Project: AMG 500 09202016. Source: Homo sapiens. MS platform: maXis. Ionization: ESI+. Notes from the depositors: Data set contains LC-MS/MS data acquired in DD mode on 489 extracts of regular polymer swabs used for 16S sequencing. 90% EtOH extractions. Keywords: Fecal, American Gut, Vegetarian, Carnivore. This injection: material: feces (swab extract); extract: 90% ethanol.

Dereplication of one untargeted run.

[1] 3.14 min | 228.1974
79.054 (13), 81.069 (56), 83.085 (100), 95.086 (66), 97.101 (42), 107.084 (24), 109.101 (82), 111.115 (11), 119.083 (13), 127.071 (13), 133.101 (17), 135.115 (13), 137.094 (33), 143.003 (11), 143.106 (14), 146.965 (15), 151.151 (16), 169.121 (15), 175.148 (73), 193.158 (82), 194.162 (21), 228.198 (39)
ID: The ion is C13H26NO2+. Confidence 1.00.

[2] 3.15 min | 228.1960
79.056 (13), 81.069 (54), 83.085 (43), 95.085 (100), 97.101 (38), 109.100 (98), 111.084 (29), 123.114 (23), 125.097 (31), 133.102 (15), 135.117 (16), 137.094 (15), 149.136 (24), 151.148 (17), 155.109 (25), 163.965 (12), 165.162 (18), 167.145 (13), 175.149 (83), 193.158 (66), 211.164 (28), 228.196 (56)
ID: The ion is C13H26NO2+. Confidence 1.00.

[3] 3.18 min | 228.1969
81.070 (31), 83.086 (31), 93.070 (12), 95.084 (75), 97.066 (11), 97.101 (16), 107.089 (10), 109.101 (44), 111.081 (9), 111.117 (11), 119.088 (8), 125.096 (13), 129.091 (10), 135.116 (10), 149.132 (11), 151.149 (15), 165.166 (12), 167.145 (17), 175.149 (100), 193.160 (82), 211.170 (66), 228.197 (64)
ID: The ion is C13H26NO2+. Confidence 1.00.

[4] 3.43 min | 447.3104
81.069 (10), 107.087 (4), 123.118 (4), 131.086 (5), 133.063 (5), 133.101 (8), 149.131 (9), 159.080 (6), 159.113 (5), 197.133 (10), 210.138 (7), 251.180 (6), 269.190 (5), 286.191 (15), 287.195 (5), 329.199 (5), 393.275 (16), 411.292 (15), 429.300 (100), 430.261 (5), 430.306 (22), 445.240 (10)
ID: The ion is C27H43O5+. Confidence 0.97.

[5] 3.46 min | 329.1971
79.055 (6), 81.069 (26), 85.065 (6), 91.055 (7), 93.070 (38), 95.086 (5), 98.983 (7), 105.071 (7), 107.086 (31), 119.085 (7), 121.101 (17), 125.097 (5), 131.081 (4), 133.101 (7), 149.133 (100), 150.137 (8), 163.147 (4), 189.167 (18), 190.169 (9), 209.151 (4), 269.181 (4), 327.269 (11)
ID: C17H29O6+; most likely C17H28O6 as [M+H]+. No structure assigned. Confidence 0.92.

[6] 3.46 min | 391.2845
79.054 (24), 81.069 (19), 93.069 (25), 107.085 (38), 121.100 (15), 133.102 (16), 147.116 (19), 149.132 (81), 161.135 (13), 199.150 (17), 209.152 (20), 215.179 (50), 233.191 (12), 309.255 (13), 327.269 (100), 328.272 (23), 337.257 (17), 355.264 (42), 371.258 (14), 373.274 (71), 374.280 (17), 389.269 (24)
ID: The ion is C24H39O4+. Confidence 1.00.

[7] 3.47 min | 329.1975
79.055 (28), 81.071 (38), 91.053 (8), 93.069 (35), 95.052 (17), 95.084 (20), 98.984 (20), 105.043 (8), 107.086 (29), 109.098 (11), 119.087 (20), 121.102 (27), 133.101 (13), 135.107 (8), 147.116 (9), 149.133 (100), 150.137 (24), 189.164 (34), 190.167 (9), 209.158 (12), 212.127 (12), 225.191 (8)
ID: C17H29O6+; most likely C17H28O6 as [M+H]+. No structure assigned. Confidence 0.91.

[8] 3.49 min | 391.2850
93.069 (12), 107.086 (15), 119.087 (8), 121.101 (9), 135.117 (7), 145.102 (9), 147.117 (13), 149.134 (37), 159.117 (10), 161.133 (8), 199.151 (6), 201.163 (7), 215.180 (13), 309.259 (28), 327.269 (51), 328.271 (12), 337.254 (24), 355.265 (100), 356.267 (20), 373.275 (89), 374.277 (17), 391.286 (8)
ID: The ion is C24H39O4+. Confidence 1.00.

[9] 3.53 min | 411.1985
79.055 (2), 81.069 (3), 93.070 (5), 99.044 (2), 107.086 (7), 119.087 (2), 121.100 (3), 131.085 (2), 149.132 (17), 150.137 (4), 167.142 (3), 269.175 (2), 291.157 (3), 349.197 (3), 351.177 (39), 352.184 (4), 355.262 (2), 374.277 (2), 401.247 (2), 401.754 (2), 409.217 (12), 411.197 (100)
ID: C19H32NaO8+; most likely C19H32O8 as [M+Na]+. No structure assigned. Likely class: Carboxylic acids and derivatives. Confidence 0.95.

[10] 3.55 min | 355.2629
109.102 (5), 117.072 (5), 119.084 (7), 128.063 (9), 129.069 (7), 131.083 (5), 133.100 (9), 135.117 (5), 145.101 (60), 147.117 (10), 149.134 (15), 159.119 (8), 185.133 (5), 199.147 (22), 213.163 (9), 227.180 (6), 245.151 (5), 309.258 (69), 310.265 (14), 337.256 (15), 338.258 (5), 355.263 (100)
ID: The ion is C24H35O2+. Confidence 1.00.

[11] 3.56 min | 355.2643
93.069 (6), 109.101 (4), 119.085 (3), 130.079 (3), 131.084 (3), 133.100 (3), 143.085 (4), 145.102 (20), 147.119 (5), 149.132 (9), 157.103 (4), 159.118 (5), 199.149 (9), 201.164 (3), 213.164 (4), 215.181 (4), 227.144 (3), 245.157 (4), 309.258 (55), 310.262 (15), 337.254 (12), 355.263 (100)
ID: The ion is C24H35O2+. Confidence 1.00.

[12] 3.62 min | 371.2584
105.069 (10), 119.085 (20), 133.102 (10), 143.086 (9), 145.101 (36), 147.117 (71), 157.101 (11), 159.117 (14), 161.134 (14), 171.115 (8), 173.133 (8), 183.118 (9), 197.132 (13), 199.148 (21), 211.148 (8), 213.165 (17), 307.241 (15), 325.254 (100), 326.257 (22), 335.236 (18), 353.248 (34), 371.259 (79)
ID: The ion is C24H35O3+. Confidence 1.00.

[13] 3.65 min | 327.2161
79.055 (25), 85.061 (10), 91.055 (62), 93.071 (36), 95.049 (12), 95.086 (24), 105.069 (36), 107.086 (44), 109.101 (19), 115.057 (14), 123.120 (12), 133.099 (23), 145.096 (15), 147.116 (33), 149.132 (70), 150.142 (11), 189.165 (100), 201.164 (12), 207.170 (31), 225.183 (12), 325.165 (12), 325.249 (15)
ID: C18H31O5+; most likely C18H30O5 as [M+H]+. No structure assigned. Confidence 0.92.

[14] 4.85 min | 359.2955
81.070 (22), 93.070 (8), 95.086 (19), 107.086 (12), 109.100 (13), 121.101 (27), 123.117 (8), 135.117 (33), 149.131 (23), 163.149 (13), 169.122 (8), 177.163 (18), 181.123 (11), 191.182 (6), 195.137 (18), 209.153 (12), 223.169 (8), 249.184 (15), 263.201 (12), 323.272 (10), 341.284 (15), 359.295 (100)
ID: Putatively Lithocholic acid (C24H40O3, [M+H-H2O]+): CC(CCC(=O)O)C1CCC2C3CCC4CC(O)CCC4(C)C3CCC12C

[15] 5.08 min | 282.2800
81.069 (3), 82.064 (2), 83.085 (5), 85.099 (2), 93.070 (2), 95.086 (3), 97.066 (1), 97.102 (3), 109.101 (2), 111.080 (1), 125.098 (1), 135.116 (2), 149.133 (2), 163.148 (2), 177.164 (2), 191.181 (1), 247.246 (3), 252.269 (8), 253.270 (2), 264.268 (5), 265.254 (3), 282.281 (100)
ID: The ion is C18H36NO+. Confidence 1.00.

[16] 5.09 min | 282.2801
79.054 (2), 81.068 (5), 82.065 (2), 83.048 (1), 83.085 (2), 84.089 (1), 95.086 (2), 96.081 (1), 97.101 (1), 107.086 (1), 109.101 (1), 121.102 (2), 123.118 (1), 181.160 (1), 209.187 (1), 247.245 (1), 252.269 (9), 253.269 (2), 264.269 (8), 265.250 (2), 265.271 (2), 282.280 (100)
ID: The ion is C18H36NO+. May be an in-source fragment. Confidence 1.00.

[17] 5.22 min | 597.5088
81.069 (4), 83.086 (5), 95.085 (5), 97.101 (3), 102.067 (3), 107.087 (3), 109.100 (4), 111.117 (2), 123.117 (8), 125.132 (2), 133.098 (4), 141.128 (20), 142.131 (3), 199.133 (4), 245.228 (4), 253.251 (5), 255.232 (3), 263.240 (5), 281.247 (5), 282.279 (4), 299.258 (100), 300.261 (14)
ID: The ion is C36H69O6+. Confidence 1.00.

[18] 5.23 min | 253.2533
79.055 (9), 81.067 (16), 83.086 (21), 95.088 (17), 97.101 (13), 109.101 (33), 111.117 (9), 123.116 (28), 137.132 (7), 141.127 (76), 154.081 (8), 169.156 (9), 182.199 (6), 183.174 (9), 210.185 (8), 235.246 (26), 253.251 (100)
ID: The ion is C17H33O+. Confidence 1.00.

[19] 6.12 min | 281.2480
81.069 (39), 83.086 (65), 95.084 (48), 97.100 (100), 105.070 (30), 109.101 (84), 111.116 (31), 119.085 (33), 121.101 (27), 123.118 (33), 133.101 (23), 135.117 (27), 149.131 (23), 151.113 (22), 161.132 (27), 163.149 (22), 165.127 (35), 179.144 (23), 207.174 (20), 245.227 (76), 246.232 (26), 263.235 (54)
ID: The ion is C18H33O2+. Confidence 1.00.

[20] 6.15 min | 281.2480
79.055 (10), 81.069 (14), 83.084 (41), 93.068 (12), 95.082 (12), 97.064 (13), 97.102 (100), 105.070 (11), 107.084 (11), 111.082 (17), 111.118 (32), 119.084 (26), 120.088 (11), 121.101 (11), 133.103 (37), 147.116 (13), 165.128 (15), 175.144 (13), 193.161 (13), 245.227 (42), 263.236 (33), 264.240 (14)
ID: The ion is C18H33O2+. Confidence 1.00.

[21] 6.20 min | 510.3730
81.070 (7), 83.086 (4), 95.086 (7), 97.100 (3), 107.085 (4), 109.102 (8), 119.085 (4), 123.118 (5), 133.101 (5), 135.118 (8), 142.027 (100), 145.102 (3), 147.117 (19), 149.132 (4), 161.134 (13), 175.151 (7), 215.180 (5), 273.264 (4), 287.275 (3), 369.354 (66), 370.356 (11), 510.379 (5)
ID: [M+H]+ of C29H52NO4P; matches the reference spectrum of CC(C)CCCC(C)C1CCC2C3CC=C4CC(OP(=O)(O)OCCN)CCC4(C)C3CCC12C.

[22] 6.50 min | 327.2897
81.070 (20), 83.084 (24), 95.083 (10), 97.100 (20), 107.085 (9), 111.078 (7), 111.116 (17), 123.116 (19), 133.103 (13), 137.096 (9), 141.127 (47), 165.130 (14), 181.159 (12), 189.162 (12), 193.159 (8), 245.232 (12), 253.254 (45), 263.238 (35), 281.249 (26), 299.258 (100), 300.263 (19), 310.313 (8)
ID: C20H39O3+; most likely C20H38O3 as [M+H]+. No structure assigned. Confidence 0.96.
Chance of each structure for C20H38O3 [M+H]+: ethyl 10-oxooctadecanoate, CCCCCCCCC(=O)CCCCCCCCC(=O)OCC (25%) | something else (75%)

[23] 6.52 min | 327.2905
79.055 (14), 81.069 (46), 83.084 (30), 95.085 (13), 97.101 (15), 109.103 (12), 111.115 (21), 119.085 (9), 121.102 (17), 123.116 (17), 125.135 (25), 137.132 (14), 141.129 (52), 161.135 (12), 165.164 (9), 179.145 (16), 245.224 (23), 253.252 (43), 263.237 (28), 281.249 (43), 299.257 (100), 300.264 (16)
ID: C20H39O3+; most likely C20H38O3 as [M+H]+. No structure assigned. Confidence 0.95.
Chance of each structure for C20H38O3 [M+H]+: ethyl 10-oxooctadecanoate, CCCCCCCCC(=O)CCCCCCCCC(=O)OCC (25%) | something else (75%)

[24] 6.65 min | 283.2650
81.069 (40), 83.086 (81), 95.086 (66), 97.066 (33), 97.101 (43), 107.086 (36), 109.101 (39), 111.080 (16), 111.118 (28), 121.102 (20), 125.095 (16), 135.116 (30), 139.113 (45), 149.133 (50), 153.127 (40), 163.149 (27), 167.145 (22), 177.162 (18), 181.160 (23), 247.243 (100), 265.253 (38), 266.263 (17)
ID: The ion is C18H35O2+. Confidence 1.00.

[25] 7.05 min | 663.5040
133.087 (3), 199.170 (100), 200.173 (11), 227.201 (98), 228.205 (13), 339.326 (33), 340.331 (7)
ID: The ion is C36H71O10+. Another ion of the same compound would help confirm this. Confidence 0.96.
